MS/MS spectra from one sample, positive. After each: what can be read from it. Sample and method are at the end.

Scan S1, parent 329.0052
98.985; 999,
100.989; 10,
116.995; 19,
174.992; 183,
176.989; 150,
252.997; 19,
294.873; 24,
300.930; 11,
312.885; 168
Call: C10H14KN2O4S2+; most likely C10H14N2O4S2 as [M+K]+. No structure assigned. It comes off at 6.9 min.
Peak formulas, by exact mass: 98.985 = C2H4KO2+; 176.989 = C6H6KN2S+

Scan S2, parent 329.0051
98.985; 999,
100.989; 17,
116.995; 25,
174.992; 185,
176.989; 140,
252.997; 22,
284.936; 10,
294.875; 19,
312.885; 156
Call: C10H14KN2O4S2+; most likely C10H14N2O4S2 as [M+K]+. No structure assigned. It comes off at 7.0 min.
Peak formulas, by exact mass: 98.985 = C2H4KO2+; 176.989 = C6H6KN2S+

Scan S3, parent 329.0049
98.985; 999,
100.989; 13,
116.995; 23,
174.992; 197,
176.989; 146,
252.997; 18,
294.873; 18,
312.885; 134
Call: C10H14KN2O4S2+; most likely C10H14N2O4S2 as [M+K]+. No structure assigned. It comes off at 7.1 min.
Peak formulas, by exact mass: 98.985 = C2H4KO2+; 176.989 = C6H6KN2S+

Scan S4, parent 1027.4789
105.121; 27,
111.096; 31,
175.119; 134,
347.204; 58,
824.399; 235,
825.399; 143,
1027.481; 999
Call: No confident match or formula. It comes off at 7.1 min.

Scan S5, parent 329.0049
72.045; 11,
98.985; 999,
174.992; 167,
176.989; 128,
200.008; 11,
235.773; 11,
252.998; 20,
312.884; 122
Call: C10H14KN2O4S2+; most likely C10H14N2O4S2 as [M+K]+. No structure assigned. It comes off at 7.2 min.
Peak formulas, by exact mass: 98.985 = C2H4KO2+; 176.989 = C6H6KN2S+

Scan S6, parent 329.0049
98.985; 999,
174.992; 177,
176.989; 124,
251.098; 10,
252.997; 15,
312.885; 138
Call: C10H14KN2O4S2+; most likely C10H14N2O4S2 as [M+K]+. No structure assigned. Class: Benzene and substituted derivatives. It comes off at 7.3 min.
Peak formulas, by exact mass: 98.985 = C2H4KO2+; 176.989 = C6H6KN2S+

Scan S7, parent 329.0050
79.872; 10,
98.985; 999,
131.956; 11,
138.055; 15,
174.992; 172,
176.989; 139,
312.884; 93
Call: C10H14KN2O4S2+; most likely C10H14N2O4S2 as [M+K]+. No structure assigned. It comes off at 7.6 min.
Peak formulas, by exact mass: 98.985 = C2H4KO2+; 176.989 = C6H6KN2S+

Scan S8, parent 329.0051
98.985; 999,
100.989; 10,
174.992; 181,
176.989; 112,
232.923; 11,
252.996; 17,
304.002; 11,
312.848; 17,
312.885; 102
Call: C10H14KN2O4S2+; most likely C10H14N2O4S2 as [M+K]+. No structure assigned. It comes off at 7.7 min.
Peak formulas, by exact mass: 98.985 = C2H4KO2+; 176.989 = C6H6KN2S+

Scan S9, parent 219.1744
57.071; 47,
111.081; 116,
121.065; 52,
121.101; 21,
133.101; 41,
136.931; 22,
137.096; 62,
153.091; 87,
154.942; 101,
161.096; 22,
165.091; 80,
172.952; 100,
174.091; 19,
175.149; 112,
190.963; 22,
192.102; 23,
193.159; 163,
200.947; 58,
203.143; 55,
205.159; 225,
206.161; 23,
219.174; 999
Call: The ion is C15H23O+. It comes off at 7.7 min.
Peak formulas, by exact mass: 57.071 = C4H9+; 111.081 = C7H11O+; 121.065 = C8H9O+ (loss of C7H14); 121.101 = C9H13+ (loss of C6H10O); 133.101 = C10H13+ (loss of C5H10O); 137.096 = C9H13O+ (loss of C6H10); 161.096 = C11H13O+ (loss of C4H10); 175.149 = C13H19+ (loss of C2H4O); 193.159 = C13H21O+ (loss of C2H2); 203.143 = C14H19O+ (loss of CH4); 205.159 = C14H21O+ (loss of CH2); 219.174 = precursor

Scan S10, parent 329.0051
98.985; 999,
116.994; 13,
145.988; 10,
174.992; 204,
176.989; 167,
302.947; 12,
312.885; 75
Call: C10H14KN2O4S2+; most likely C10H14N2O4S2 as [M+K]+. No structure assigned. It comes off at 7.8 min.
Peak formulas, by exact mass: 98.985 = C2H4KO2+; 176.989 = C6H6KN2S+

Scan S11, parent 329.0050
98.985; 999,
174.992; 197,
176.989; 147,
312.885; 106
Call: C10H14KN2O4S2+; most likely C10H14N2O4S2 as [M+K]+. No structure assigned. Class: Benzene and substituted derivatives. It comes off at 7.9 min.
Peak formulas, by exact mass: 98.985 = C2H4KO2+; 176.989 = C6H6KN2S+

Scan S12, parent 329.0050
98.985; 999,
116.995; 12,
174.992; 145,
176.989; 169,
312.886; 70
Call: C10H14KN2O4S2+; most likely C10H14N2O4S2 as [M+K]+. No structure assigned. It comes off at 8.0 min.
Peak formulas, by exact mass: 98.985 = C2H4KO2+; 176.989 = C6H6KN2S+

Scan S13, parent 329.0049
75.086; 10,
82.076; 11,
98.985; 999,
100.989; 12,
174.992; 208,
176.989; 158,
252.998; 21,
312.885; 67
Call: C10H14KN2O4S2+; most likely C10H14N2O4S2 as [M+K]+. No structure assigned. Class: Benzene and substituted derivatives. It comes off at 8.2 min.
Peak formulas, by exact mass: 98.985 = C2H4KO2+; 176.989 = C6H6KN2S+

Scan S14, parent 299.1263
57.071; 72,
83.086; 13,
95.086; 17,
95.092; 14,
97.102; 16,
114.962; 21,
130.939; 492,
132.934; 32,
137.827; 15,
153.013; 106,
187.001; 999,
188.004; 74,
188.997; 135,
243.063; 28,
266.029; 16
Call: No annotation. It comes off at 8.2 min.

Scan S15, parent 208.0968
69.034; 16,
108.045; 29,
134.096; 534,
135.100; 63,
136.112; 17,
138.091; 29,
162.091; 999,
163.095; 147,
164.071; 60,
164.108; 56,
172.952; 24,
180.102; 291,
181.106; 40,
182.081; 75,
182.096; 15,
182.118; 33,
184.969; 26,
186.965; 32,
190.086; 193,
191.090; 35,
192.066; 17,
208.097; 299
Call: The ion is C11H14NO3+. It comes off at 8.3 min.
Peak formulas, by exact mass: 134.096 = C9H12N+ (loss of C2H2O3); 162.091 = C10H12NO+ (loss of CH2O2); 164.071 = C9H10NO2+ (loss of C2H4O); 164.108 = C10H14NO+ (loss of CO2); 180.102 = C10H14NO2+ (loss of CO); 182.081 = C9H12NO3+ (loss of C2H2); 190.086 = C11H12NO2+ (loss of H2O); 208.097 = precursor

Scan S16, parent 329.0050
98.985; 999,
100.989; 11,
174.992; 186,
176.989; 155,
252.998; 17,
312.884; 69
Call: C10H14KN2O4S2+; most likely C10H14N2O4S2 as [M+K]+. No structure assigned. Class: Benzene and substituted derivatives. It comes off at 8.3 min.
Peak formulas, by exact mass: 98.985 = C2H4KO2+; 176.989 = C6H6KN2S+

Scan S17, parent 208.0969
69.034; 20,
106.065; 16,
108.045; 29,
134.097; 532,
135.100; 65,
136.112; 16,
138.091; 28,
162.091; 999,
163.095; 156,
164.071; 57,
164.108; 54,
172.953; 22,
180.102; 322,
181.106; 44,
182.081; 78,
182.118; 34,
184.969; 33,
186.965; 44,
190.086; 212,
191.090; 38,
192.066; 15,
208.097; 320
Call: The ion is C11H14NO3+. It comes off at 8.4 min.
Peak formulas, by exact mass: 134.097 = C9H12N+ (loss of C2H2O3); 162.091 = C10H12NO+ (loss of CH2O2); 164.071 = C9H10NO2+ (loss of C2H4O); 164.108 = C10H14NO+ (loss of CO2); 180.102 = C10H14NO2+ (loss of CO); 182.081 = C9H12NO3+ (loss of C2H2); 190.086 = C11H12NO2+ (loss of H2O); 208.097 = precursor

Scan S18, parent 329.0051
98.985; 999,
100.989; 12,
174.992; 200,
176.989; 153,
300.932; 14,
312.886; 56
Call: C10H14KN2O4S2+; most likely C10H14N2O4S2 as [M+K]+. No structure assigned. It comes off at 8.4 min.
Peak formulas, by exact mass: 98.985 = C2H4KO2+; 176.989 = C6H6KN2S+

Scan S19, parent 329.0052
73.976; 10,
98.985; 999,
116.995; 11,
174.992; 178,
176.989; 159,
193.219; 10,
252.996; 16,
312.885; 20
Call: C10H14KN2O4S2+; most likely C10H14N2O4S2 as [M+K]+. No structure assigned. Class: Benzene and substituted derivatives. It comes off at 8.6 min.
Peak formulas, by exact mass: 98.985 = C2H4KO2+; 176.989 = C6H6KN2S+

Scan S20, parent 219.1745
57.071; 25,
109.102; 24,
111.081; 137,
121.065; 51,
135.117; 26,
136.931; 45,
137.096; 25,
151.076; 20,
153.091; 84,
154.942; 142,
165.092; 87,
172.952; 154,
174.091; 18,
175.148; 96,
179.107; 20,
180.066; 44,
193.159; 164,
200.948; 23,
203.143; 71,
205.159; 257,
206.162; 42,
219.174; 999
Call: The ion is C15H23O+. It comes off at 8.6 min.
Peak formulas, by exact mass: 57.071 = C4H9+; 109.102 = C8H13+; 111.081 = C7H11O+; 121.065 = C8H9O+ (loss of C7H14); 135.117 = C10H15+ (loss of C5H8O); 137.096 = C9H13O+ (loss of C6H10); 175.148 = C13H19+ (loss of C2H4O); 193.159 = C13H21O+ (loss of C2H2); 203.143 = C14H19O+ (loss of CH4); 205.159 = C14H21O+ (loss of CH2); 219.174 = precursor

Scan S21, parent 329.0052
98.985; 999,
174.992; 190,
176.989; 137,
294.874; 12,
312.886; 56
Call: C10H14KN2O4S2+; most likely C10H14N2O4S2 as [M+K]+. No structure assigned. It comes off at 8.7 min.
Peak formulas, by exact mass: 98.985 = C2H4KO2+; 176.989 = C6H6KN2S+

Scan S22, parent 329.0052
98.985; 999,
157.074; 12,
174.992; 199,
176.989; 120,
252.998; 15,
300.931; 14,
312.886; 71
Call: C10H14KN2O4S2+; most likely C10H14N2O4S2 as [M+K]+. No structure assigned. It comes off at 8.8 min.
Peak formulas, by exact mass: 98.985 = C2H4KO2+; 176.989 = C6H6KN2S+

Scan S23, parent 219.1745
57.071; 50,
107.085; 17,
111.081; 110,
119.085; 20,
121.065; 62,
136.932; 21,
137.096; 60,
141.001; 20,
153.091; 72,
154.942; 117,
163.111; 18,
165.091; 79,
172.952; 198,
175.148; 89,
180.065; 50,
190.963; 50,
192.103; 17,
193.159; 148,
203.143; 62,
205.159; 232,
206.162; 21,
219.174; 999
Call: The ion is C15H23O+. It comes off at 8.8 min.
Peak formulas, by exact mass: 57.071 = C4H9+; 107.085 = C8H11+; 111.081 = C7H11O+; 119.085 = C9H11+; 121.065 = C8H9O+ (loss of C7H14); 137.096 = C9H13O+ (loss of C6H10); 163.111 = C11H15O+ (loss of C4H8); 175.148 = C13H19+ (loss of C2H4O); 193.159 = C13H21O+ (loss of C2H2); 203.143 = C14H19O+ (loss of CH4); 205.159 = C14H21O+ (loss of CH2); 219.174 = precursor

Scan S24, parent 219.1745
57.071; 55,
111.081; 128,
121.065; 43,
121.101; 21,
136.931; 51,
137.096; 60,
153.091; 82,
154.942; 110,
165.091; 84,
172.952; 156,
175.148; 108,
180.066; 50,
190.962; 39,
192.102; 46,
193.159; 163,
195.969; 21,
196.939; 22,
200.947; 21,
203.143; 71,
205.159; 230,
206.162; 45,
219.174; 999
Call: The ion is C15H23O+. It comes off at 8.9 min.
Peak formulas, by exact mass: 57.071 = C4H9+; 111.081 = C7H11O+; 121.065 = C8H9O+ (loss of C7H14); 121.101 = C9H13+ (loss of C6H10O); 137.096 = C9H13O+ (loss of C6H10); 175.148 = C13H19+ (loss of C2H4O); 193.159 = C13H21O+ (loss of C2H2); 203.143 = C14H19O+ (loss of CH4); 205.159 = C14H21O+ (loss of CH2); 219.174 = precursor

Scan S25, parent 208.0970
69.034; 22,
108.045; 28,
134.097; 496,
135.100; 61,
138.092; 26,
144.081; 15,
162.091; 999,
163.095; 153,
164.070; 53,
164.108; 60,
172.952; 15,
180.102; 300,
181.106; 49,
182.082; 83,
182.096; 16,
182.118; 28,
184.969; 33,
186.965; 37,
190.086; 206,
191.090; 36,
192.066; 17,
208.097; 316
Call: The ion is C11H14NO3+. It comes off at 9.1 min.
Peak formulas, by exact mass: 134.097 = C9H12N+ (loss of C2H2O3); 162.091 = C10H12NO+ (loss of CH2O2); 164.070 = C9H10NO2+ (loss of C2H4O); 164.108 = C10H14NO+ (loss of CO2); 180.102 = C10H14NO2+ (loss of CO); 182.082 = C9H12NO3+ (loss of C2H2); 190.086 = C11H12NO2+ (loss of H2O); 208.097 = precursor

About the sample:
Organism: Clostridium difficile
MS platform: UHPLC dionex 3000- qExactive Focus
Preparation in this study: Peptidoglycan extracted from exponential cultures, digested with mutanolysin, reduced with sodium borohydride, analysed by UHPLC Dionex 3000 with Q Exactive Focus in 0.1% formic acid.
Material: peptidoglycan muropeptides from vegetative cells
Genotype: csfV ΔpgdA ΔpgdB triple mutant
Strain: 630Δerm
Medium: sporulation medium
Time: 6 h exponential growth
Data set: 2020 LCMS CdifficilePGs deacetylation
Accession: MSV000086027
